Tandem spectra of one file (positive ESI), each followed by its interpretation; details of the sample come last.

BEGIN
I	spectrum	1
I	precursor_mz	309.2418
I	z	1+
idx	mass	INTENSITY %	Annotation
1	217.1947	79
2	163.1114	59	C11H15O+ (C8H18O2 lost)
3	133.1010	63	C10H13+ (C9H20O3 lost)
4	121.1010	56	C9H13+ (C10H20O3 lost)
5	107.0854	53	C8H11+
6	95.0853	58	C7H11+
7	93.0698	91	C7H9+
8	81.0698	82	C6H9+
9	69.0699	100	C5H9+
10	67.0542	54	C5H7+
END
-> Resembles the [M+H]+ spectrum of FA 20:3 (m/z 307.2632); the precursor differs by +O -CH2. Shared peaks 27, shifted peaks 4. Likely C19H32O3, observed as [M+H]+. Treat the relationship as a lead only. tR 6.1 min.

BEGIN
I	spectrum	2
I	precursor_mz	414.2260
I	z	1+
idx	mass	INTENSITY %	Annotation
1	414.2274	31	C24H32NO5+ precursor
2	332.1849	13	C19H26NO4+ (C5H6O lost)
3	245.1896	27	C17H25O+ (C7H7NO4 lost)
4	243.1739	16	C17H23O+ (C7H9NO4 lost)
5	215.1427	17	C15H19O+ (C9H13NO4 lost)
6	188.0551	32	C7H10NO5+
7	170.0445	18	C7H8NO4+
8	163.1478	22	C12H19+
9	152.0339	23	C7H6NO3+
10	119.0854	100	C9H11+
END
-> Ion C24H32NO5+, likely [M+H]+ of C24H31NO5; structure open. tR 6.1 min.

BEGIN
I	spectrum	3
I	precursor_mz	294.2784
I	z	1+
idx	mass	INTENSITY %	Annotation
1	294.2785	100	C19H36NO+ precursor
2	264.2680	9	C18H34N+ (CH2O lost)
3	109.1010	12	C8H13+ (C11H23NO lost)
4	97.1010	8	C7H13+ (C12H23NO lost)
5	95.0854	19	C7H11+ (C12H25NO lost)
6	86.0599	64	C4H8NO+
7	83.0854	9	C6H11+
8	81.0698	15	C6H9+
9	69.0699	15	C5H9+
10	67.0543	9	C5H7+
END
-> The ion is C19H36NO+. tR 6.1 min.

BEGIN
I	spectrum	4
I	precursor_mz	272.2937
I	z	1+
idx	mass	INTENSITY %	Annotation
1	272.2943	100	C17H38NO+ precursor
2	258.0519	1
3	255.0647	1
4	245.0799	3
5	229.0493	3
6	95.0852	1	C7H11+ (C10H27NO lost)
7	85.1010	5	C6H13+ (C11H25NO lost)
8	71.0855	7	C5H11+
9	62.0602	17	C2H8NO+
10	57.0701	8	C4H9+
END
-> Ion C17H38NO+, likely [M+H]+ of C17H37NO; structure open. tR 6.2 min.
Candidates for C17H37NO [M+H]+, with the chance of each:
  CCCCCCCCCCCCCC(C)NCCO (in silico), p=12%
  2-pentadecoxyethanamine, CCCCCCCCCCCCCCCOCCN, p=10%
  none of these, p=78%

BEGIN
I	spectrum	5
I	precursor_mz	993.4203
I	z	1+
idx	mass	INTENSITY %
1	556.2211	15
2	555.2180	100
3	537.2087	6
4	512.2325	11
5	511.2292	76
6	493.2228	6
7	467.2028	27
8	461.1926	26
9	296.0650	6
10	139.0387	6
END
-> Unassigned. tR 6.2 min.

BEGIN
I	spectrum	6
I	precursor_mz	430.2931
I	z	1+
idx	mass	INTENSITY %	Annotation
1	430.2978	20	C26H40NO4+ precursor
2	413.2883	15
3	412.2837	87	C26H38NO3+ (H2O lost)
4	394.2733	18	C26H36NO2+ (2 H2O lost)
5	358.2384	15
6	287.2001	29
7	214.1070	100	C10H16NO4+
8	182.1172	22	C10H16NO2+
9	170.1172	30	C9H16NO2+
10	69.0699	15	C5H9+
END
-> Level 3: C26H39NO4 | [M+H]+ | CCC(C)c1c(O)c(C(=O)C2C3C(C)CC(C)CC3C=CC2C2(C)OC2C)c(O)n1C or isomer. tR 6.2 min.

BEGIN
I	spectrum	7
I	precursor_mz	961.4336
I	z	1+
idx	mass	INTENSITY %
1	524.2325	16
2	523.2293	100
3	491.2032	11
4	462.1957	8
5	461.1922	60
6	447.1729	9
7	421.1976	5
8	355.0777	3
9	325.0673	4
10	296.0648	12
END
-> Unassigned. tR 6.2 min.

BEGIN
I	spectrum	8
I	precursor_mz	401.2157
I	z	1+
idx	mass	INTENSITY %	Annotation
1	285.1328	9	C14H21O6+ (C6H12O2 lost)
2	169.0492	3
3	127.0387	33	C6H7O3+
4	109.0282	13	C6H5O2+
5	100.0836	4
6	99.0802	100	C6H11O+
7	97.0283	3
8	81.0334	8	C5H5O+
9	71.0854	79	C5H11+
10	69.0334	3
END
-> Ion C20H33O8+, likely [M+H]+ of C20H32O8; structure open. tR 6.2 min.

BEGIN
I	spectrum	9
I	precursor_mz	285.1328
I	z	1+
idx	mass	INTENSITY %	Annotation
1	285.1338	20	C14H21O6+ precursor
2	127.0387	9	C6H7O3+ (C8H14O3 lost)
3	109.0283	11	C6H5O2+ (C8H16O4 lost)
4	100.0836	4
5	99.0803	100	C6H11O+ (C8H10O5 lost)
6	97.0282	2
7	81.0334	13	C5H5O+
8	72.0888	2
9	71.0855	77	C5H11+
10	53.0025	1
END
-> Tentative composition C14H21O6+. tR 6.2 min.

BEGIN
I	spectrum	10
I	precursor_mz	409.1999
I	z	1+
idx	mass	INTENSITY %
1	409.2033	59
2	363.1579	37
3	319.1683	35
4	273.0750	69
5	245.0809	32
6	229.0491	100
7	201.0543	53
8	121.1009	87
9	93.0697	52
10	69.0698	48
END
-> No confident match or formula. tR 6.2 min.

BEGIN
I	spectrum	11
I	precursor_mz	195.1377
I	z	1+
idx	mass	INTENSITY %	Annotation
1	149.1322	78	C11H17+ (CH2O2 lost)
2	109.1010	75	C8H13+ (C4H6O2 lost)
3	107.0853	77	C8H11+ (C4H8O2 lost)
4	107.0489	76	C7H7O+ (C5H12O lost)
5	95.0854	64	C7H11+ (C5H8O2 lost)
6	93.0697	100	C7H9+ (C5H10O2 lost)
7	81.0698	82	C6H9+ (C6H10O2 lost)
8	79.0541	67	C6H7+ (C6H12O2 lost)
9	67.0542	87	C5H7+ (C7H12O2 lost)
10	55.0545	57	C4H7+ (C8H12O2 lost)
END
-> The ion is C12H19O2+. tR 6.2 min.

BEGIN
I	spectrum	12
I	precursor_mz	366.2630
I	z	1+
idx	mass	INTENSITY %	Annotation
1	349.2384	9
2	332.2296	12
3	331.2259	100	C21H31O3+ (H2O + NH3 lost)
4	313.2155	15	C21H29O2+ (2 H2O + NH3 lost)
5	231.0647	23
6	187.0386	31
7	145.0645	9	C10H9O+
8	111.0802	12	C7H11O+
9	109.1010	8	C8H13+
10	83.0854	11	C6H11+
END
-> Ion C21H36NO4+, likely [M+NH4]+ of C21H32O4; structure open. tR 6.3 min.

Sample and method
Organism: Alternaria
MS platform: Q Exactive
Material: fungal culture extract
Time: 3 weeks
Extract: ethyl acetate
Method: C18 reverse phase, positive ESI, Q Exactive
Dataset: Chemical and Genetic Fungal Diversity
Tags: LCMS, ALTERNARIA
